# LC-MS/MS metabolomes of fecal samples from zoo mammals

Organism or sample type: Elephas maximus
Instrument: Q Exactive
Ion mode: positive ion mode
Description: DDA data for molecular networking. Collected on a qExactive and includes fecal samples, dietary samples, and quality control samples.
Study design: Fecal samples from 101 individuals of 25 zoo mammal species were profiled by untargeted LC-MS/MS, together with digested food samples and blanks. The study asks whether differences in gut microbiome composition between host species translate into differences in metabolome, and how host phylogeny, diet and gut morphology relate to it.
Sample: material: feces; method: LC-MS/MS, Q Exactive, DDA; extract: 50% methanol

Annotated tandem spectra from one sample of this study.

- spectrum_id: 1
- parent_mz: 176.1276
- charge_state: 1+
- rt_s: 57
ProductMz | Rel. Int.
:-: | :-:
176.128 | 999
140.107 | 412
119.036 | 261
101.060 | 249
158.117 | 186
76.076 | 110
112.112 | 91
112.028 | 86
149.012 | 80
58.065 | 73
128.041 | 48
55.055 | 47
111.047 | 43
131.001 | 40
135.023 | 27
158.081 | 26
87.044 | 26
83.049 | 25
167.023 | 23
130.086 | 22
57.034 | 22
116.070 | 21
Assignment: Ion C8H18NO3+, likely [M+H]+ of C8H17NO3; structure open.
Peak assignments: m/z 55.055 C4H7+; m/z 57.034 C3H5O+; m/z 58.065 C3H8N+; m/z 76.076 C3H10NO+; m/z 83.049 C5H7O+ (loss of C3H11NO2); m/z 87.044 C4H7O2+ (loss of C4H11NO); m/z 101.060 C5H9O2+ (loss of C3H9NO); m/z 112.112 C7H14N+ (loss of CH2O2 + H2O); m/z 116.070 C5H10NO2+ (loss of C3H8O); m/z 130.086 C6H12NO2+ (loss of C2H6O); m/z 140.107 C8H14NO+ (loss of 2 H2O); m/z 158.117 C8H16NO2+ (loss of H2O); m/z 176.128 precursor
Candidates for C8H17NO3 [M+H]+, with the chance of each: 5-(2-hydroxypropylamino)pentanoic acid, CC(O)CNCCCCC(=O)O (13%); 5-(1-hydroxypropan-2-ylamino)pentanoic acid, CC(CO)NCCCCC(=O)O (3%); none of these (84%)

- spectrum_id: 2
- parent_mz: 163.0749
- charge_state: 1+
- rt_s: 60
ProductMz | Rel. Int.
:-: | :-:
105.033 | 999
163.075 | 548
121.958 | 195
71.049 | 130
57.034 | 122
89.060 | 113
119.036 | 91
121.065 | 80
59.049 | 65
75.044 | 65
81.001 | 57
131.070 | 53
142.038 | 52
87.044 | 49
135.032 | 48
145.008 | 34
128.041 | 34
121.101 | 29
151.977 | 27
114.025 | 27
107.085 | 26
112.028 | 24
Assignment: Composition C10H11O2+; not identified further.
Peak assignments: m/z 57.034 C3H5O+; m/z 59.049 C3H7O+; m/z 71.049 C4H7O+ (loss of C6H4O); m/z 75.044 C3H7O2+ (loss of C7H4); m/z 87.044 C4H7O2+ (loss of C6H4); m/z 105.033 C7H5O+ (loss of C3H6O); m/z 121.065 C8H9O+ (loss of C2H2O); m/z 163.075 precursor
Candidates for C10H10O2 [M+H]+, with the chance of each: Benzoylacetone, CC(=O)CC(=O)c1ccccc1 (35%); Allyl benzoate, C=CCOC(=O)c1ccccc1 (15%); none of these (50%)

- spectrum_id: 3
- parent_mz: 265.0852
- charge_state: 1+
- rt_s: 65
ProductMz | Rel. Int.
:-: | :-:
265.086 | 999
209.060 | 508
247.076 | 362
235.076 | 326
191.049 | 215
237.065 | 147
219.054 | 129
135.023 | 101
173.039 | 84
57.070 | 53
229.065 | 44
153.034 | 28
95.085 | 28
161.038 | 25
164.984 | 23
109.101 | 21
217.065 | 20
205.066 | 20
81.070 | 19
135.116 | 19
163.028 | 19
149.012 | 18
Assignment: Precursor ion composition C17H13O3+; no structure assigned.
Peak assignments: m/z 209.060 C14H9O2+ (loss of C3H4O); m/z 229.065 C17H9O+ (loss of 2 H2O); m/z 235.076 C16H11O2+ (loss of CH2O); m/z 247.076 C17H11O2+ (loss of H2O); m/z 265.086 precursor

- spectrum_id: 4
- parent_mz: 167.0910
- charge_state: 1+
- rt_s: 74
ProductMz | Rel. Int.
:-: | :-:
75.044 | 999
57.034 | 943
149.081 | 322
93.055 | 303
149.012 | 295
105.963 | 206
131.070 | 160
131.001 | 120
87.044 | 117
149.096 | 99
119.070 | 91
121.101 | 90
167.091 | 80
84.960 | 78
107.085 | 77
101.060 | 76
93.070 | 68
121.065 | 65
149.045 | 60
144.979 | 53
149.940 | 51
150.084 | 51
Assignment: Ion C6H15O5+, likely [M+H]+ of C6H14O5; structure open.
Peak assignments: m/z 57.034 C3H5O+; m/z 75.044 C3H7O2+ (loss of C3H8O3); m/z 87.044 C4H7O2+ (loss of C2H8O3); m/z 93.055 C3H9O3+ (loss of C3H6O2); m/z 101.060 C5H9O2+ (loss of CH6O3); m/z 119.070 C5H11O3+ (loss of CH4O2); m/z 131.070 C6H11O3+ (loss of 2 H2O); m/z 149.081 C6H13O4+ (loss of H2O); m/z 167.091 precursor
Candidates for C6H14O5 [M+H]+, with the chance of each: Diglycerol, OCC(O)COCC(O)CO (48%); none of these (52%)

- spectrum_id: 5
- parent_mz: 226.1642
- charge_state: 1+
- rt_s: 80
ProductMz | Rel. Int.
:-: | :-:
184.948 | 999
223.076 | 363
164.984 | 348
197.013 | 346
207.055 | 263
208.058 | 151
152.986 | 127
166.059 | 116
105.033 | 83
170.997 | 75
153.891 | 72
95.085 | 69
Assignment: No annotation.

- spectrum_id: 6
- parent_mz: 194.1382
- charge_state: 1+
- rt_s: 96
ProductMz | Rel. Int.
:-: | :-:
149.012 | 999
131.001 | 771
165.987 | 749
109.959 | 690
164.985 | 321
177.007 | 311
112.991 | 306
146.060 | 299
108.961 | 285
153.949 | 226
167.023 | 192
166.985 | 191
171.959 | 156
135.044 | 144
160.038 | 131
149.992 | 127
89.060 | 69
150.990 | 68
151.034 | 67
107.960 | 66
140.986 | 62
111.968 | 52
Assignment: No confident match or formula.

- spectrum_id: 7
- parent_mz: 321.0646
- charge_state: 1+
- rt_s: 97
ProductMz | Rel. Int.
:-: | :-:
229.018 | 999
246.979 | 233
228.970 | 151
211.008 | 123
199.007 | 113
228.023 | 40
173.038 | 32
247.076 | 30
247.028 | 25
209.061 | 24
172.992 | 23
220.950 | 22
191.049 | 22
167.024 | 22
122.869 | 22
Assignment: Unknown.

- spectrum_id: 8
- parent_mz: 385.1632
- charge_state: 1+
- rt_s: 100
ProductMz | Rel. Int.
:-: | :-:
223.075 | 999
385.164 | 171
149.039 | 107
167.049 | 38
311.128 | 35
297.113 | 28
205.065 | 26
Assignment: Level 4: C22H25O6+.
Peak assignments: m/z 223.075 C15H11O2+; m/z 385.164 precursor

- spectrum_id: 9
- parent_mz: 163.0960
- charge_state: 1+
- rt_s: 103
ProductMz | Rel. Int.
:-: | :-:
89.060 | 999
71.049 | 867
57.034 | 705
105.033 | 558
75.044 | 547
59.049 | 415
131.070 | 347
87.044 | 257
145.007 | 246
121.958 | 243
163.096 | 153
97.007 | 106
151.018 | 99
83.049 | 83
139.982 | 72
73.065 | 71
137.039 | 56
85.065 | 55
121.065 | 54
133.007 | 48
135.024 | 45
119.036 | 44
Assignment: Ion C7H15O4+, likely [M+H]+ of C7H14O4; structure open.
Peak assignments: m/z 57.034 C3H5O+; m/z 59.049 C3H7O+; m/z 71.049 C4H7O+ (loss of C3H8O3); m/z 73.065 C4H9O+ (loss of C3H6O3); m/z 75.044 C3H7O2+ (loss of C4H8O2); m/z 83.049 C5H7O+ (loss of C2H8O3); m/z 85.065 C5H9O+ (loss of C2H6O3); m/z 87.044 C4H7O2+ (loss of C3H8O2); m/z 89.060 C4H9O2+ (loss of C3H6O2); m/z 131.070 C6H11O3+ (loss of CH4O); m/z 163.096 precursor

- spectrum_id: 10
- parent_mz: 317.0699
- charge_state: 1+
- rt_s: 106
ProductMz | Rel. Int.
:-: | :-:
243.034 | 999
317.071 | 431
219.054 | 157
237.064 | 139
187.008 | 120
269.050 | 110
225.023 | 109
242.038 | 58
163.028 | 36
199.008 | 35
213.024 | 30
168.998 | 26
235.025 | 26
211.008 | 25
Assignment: Unknown.

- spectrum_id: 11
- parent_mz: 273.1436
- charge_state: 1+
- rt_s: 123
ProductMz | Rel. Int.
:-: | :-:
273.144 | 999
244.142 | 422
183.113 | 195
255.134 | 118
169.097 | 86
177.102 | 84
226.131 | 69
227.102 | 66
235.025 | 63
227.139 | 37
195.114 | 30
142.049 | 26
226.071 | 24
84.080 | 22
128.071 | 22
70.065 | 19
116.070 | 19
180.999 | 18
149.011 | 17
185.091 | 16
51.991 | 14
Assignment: Ion C12H21N2O5+, likely [M+H]+ of C12H20N2O5; structure open.
Peak assignments: m/z 70.065 C4H8N+; m/z 84.080 C5H10N+; m/z 116.070 C5H10NO2+; m/z 128.071 C6H10NO2+; m/z 142.049 C6H8NO3+; m/z 169.097 C8H13N2O2+; m/z 177.102 C10H13N2O+ (loss of C2H8O4); m/z 183.113 C9H15N2O2+ (loss of C3H6O3); m/z 226.131 C11H18N2O3+•; m/z 227.102 C10H15N2O4+ (loss of C2H6O); m/z 227.139 C11H19N2O3+ (loss of CH2O2); m/z 255.134 C12H19N2O4+ (loss of H2O); m/z 273.144 precursor

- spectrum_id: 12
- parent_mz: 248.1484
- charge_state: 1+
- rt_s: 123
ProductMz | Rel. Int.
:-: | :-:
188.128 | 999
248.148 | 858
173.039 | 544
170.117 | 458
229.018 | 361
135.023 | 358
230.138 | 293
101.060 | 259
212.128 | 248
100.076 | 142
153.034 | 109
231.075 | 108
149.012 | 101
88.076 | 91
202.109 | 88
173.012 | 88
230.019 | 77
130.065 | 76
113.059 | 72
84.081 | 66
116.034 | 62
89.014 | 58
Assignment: Ion C11H22NO5+, likely [M+H]+ of C11H21NO5; structure open.
Peak assignments: m/z 84.081 C5H10N+; m/z 88.076 C4H10NO+; m/z 100.076 C5H10NO+; m/z 101.060 C5H9O2+; m/z 113.059 C6H9O2+; m/z 116.034 C4H6NO3+; m/z 130.065 C9H8N+; m/z 170.117 C9H16NO2+ (loss of C2H6O3); m/z 188.128 C9H18NO3+ (loss of C2H4O2); m/z 212.128 C11H18NO3+ (loss of 2 H2O); m/z 230.138 C11H20NO4+ (loss of H2O); m/z 248.148 precursor

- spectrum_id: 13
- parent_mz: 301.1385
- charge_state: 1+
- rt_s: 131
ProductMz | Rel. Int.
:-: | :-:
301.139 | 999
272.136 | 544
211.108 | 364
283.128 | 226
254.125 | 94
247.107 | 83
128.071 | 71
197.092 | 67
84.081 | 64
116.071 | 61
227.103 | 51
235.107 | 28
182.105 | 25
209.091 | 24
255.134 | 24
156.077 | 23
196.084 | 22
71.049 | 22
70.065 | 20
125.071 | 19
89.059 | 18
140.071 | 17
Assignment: Ion C13H21N2O6+, likely [M+H]+ of C13H20N2O6; structure open.
Peak assignments: m/z 84.081 C5H10N+; m/z 116.071 C5H10NO2+; m/z 128.071 C6H10NO2+; m/z 197.092 C9H13N2O3+; m/z 209.091 C10H13N2O3+ (loss of C3H8O3); m/z 211.108 C10H15N2O3+ (loss of C3H6O3); m/z 227.103 C10H15N2O4+ (loss of C3H6O2); m/z 235.107 C12H15N2O3+ (loss of CH6O3); m/z 247.107 C13H15N2O3+ (loss of 3 H2O); m/z 254.125 C12H18N2O4+•; m/z 255.134 C12H19N2O4+ (loss of CH2O2); m/z 272.136 C12H20N2O5+•; m/z 283.128 C13H19N2O5+ (loss of H2O); m/z 301.139 precursor

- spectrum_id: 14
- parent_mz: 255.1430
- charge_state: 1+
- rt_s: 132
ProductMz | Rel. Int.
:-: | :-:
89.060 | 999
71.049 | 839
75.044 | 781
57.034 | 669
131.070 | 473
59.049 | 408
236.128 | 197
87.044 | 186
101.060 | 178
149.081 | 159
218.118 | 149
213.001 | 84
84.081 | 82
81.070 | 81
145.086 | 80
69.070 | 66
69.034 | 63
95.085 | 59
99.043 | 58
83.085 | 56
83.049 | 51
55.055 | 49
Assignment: Ion C10H23O7+, likely [M+H]+ of C10H22O7; structure open.
Peak assignments: m/z 55.055 C4H7+; m/z 57.034 C3H5O+; m/z 59.049 C3H7O+; m/z 69.034 C4H5O+; m/z 69.070 C5H9+; m/z 71.049 C4H7O+; m/z 75.044 C3H7O2+; m/z 81.070 C6H9+; m/z 83.049 C5H7O+; m/z 83.085 C6H11+; m/z 87.044 C4H7O2+; m/z 89.060 C4H9O2+; m/z 95.085 C7H11+; m/z 99.043 C5H7O2+; m/z 101.060 C5H9O2+; m/z 131.070 C6H11O3+; m/z 145.086 C7H13O3+; m/z 149.081 C6H13O4+
Candidates for C10H22O7 [M+H]+, with the chance of each: COCC(O)COCC(O)COCC(O)CO (33%); COC(COC(CO)CO)COC(CO)CO (3%); none of these (64%)

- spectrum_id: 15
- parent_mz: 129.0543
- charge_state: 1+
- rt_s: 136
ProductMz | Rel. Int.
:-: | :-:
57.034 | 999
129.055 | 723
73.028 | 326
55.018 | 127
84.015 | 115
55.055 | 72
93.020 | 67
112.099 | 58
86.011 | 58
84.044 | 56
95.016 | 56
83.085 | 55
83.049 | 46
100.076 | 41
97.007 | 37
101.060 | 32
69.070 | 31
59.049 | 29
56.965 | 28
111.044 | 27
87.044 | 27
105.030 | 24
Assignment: Composition C6H9O3+; not identified further.
Peak assignments: m/z 55.018 C3H3O+ (loss of C3H6O2); m/z 55.055 C4H7+ (loss of C2H2O3); m/z 57.034 C3H5O+ (loss of C3H4O2); m/z 73.028 C3H5O2+ (loss of C3H4O); m/z 83.049 C5H7O+ (loss of CH2O2); m/z 129.055 precursor

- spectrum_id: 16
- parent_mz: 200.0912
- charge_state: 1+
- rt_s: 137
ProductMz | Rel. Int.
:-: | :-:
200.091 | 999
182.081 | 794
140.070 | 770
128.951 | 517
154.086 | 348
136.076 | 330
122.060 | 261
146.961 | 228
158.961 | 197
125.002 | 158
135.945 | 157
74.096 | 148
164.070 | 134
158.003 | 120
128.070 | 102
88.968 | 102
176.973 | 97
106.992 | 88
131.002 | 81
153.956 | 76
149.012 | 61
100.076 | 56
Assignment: Composition C9H14NO4+; not identified further.
Peak assignments: m/z 100.076 C5H10NO+; m/z 122.060 C7H8NO+ (loss of C2H6O3); m/z 128.070 C6H10NO2+ (loss of C3H4O2); m/z 136.076 C8H10NO+ (loss of CH2O2 + H2O); m/z 140.070 C7H10NO2+ (loss of C2H4O2); m/z 154.086 C8H12NO2+ (loss of CH2O2); m/z 164.070 C9H10NO2+ (loss of 2 H2O); m/z 182.081 C9H12NO3+ (loss of H2O); m/z 200.091 precursor

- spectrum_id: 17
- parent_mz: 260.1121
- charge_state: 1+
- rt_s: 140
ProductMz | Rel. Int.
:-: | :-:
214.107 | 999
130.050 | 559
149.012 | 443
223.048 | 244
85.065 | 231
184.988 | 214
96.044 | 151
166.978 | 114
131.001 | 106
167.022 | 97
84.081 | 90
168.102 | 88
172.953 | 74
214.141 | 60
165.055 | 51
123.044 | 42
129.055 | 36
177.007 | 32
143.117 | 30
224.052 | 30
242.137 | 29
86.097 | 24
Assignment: Ion C11H18NO6+, likely [M+H]+ of C11H17NO6; structure open. Likely class: Carboxylic acids and derivatives.
Peak assignments: m/z 84.081 C5H10N+; m/z 85.065 C5H9O+; m/z 96.044 C5H6NO+; m/z 123.044 C7H7O2+; m/z 130.050 C5H8NO3+; m/z 165.055 C9H9O3+ (loss of C2H9NO3); m/z 168.102 C9H14NO2+ (loss of C2H4O4); m/z 214.107 C10H16NO4+ (loss of CH2O2)

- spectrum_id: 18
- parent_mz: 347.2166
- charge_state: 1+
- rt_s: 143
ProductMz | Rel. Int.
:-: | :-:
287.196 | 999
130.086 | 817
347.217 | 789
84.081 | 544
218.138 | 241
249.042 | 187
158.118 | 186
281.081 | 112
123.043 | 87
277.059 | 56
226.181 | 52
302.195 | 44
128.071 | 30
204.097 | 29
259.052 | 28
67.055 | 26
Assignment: Composition C16H31N2O6+; not identified further.
Peak assignments: m/z 84.081 C5H10N+; m/z 123.043 C7H7O2+; m/z 130.086 C6H12NO2+; m/z 158.118 C8H16NO2+; m/z 218.138 C10H20NO4+; m/z 287.196 C14H27N2O4+ (loss of C2H4O2); m/z 302.195 C15H28NO5+ (loss of CH3NO); m/z 347.217 precursor

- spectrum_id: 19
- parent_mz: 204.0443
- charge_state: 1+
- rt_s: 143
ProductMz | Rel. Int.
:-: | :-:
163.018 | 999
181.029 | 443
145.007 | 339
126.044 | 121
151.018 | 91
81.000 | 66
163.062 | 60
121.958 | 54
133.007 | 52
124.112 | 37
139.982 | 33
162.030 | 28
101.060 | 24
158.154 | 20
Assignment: Unknown.

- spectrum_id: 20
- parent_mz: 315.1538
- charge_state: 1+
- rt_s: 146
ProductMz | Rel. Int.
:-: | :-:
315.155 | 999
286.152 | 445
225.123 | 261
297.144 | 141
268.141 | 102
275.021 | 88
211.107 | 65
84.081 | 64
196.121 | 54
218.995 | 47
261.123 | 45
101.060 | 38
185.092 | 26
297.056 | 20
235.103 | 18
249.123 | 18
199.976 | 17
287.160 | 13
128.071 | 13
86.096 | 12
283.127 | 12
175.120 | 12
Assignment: Ion C14H23N2O6+, likely [M+H]+ of C14H22N2O6; structure open.
Peak assignments: m/z 84.081 C5H10N+; m/z 101.060 C5H9O2+; m/z 185.092 C8H13N2O3+; m/z 196.121 C10H16N2O2+•; m/z 211.107 C10H15N2O3+; m/z 225.123 C11H17N2O3+ (loss of C3H6O3); m/z 261.123 C14H17N2O3+ (loss of 3 H2O); m/z 268.141 C13H20N2O4+•; m/z 286.152 C13H22N2O5+•; m/z 297.144 C14H21N2O5+ (loss of H2O); m/z 315.155 precursor

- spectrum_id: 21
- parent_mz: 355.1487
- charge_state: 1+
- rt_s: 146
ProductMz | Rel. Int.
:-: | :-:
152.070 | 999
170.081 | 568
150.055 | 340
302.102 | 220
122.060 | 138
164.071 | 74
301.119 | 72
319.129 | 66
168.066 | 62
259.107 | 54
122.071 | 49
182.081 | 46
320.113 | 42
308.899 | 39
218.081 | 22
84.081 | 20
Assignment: Ion C16H23N2O7+, likely [M+H]+ of C16H22N2O7; structure open.
Peak assignments: m/z 122.060 C7H8NO+; m/z 150.055 C8H8NO2+; m/z 152.070 C8H10NO2+; m/z 164.071 C9H10NO2+; m/z 168.066 C8H10NO3+; m/z 170.081 C8H12NO3+; m/z 182.081 C9H12NO3+; m/z 259.107 C14H15N2O3+ (loss of C2H8O4); m/z 301.119 C16H17N2O4+ (loss of 3 H2O); m/z 302.102 C16H16NO5+ (loss of 2 H2O + NH3); m/z 319.129 C16H19N2O5+ (loss of 2 H2O); m/z 320.113 C16H18NO6+ (loss of H2O + NH3)

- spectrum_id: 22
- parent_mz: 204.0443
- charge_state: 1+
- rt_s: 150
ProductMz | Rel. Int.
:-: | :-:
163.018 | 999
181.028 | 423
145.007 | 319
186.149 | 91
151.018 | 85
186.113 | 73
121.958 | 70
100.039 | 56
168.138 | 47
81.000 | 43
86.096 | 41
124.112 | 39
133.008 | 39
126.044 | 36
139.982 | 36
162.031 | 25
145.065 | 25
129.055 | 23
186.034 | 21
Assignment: Unknown.

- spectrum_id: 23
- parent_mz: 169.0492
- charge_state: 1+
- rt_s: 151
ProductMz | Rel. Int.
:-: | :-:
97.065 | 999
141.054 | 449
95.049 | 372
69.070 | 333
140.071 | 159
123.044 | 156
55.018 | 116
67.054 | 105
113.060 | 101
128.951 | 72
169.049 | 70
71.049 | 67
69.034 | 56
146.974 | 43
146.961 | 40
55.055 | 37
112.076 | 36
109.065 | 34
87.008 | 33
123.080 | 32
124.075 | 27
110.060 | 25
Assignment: Composition C8H9O4+; not identified further.
Peak assignments: m/z 55.018 C3H3O+; m/z 67.054 C5H7+; m/z 69.034 C4H5O+; m/z 69.070 C5H9+ (loss of C3O4); m/z 71.049 C4H7O+ (loss of C4H2O3); m/z 95.049 C6H7O+ (loss of C2H2O3); m/z 97.065 C6H9O+ (loss of C2O3); m/z 113.060 C6H9O2+ (loss of C2O2); m/z 123.044 C7H7O2+ (loss of CH2O2); m/z 141.054 C7H9O3+ (loss of CO); m/z 169.049 precursor
Candidates for C8H8O4 [M+H]+, with the chance of each: Norcantharidin, O=C1OC(=O)C2C3CCC(O3)C12 (11%); none of these (89%)

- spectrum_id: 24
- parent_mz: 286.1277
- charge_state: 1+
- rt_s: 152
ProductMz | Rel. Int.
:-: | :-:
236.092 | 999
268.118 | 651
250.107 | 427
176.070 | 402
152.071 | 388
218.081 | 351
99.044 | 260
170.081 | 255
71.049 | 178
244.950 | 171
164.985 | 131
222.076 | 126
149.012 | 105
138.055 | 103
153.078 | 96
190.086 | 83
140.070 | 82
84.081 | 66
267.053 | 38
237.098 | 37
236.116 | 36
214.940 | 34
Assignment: Ion C13H20NO6+, likely [M+H]+ of C13H19NO6; structure open.
Peak assignments: m/z 71.049 C4H7O+; m/z 84.081 C5H10N+; m/z 99.044 C5H7O2+; m/z 138.055 C7H8NO2+; m/z 140.070 C7H10NO2+; m/z 152.071 C8H10NO2+; m/z 170.081 C8H12NO3+; m/z 176.070 C10H10NO2+; m/z 190.086 C11H12NO2+ (loss of C2H8O4); m/z 218.081 C12H12NO3+ (loss of CH8O3); m/z 222.076 C11H12NO4+ (loss of C2H8O2); m/z 236.092 C12H14NO4+ (loss of CH6O2); m/z 250.107 C13H16NO4+ (loss of 2 H2O); m/z 268.118 C13H18NO5+ (loss of H2O)
Candidates for C13H19NO6 [M+H]+, with the chance of each: COC1=C(N2C(=O)CCC2CO)CC(O)(CO)CC1=O (10%); none of these (90%)

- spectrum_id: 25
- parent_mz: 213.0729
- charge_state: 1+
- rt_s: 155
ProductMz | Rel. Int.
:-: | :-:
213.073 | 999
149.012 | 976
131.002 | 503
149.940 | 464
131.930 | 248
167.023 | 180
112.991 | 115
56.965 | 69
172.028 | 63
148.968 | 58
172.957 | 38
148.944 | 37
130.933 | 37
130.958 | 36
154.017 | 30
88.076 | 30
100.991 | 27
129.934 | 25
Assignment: Unassigned.
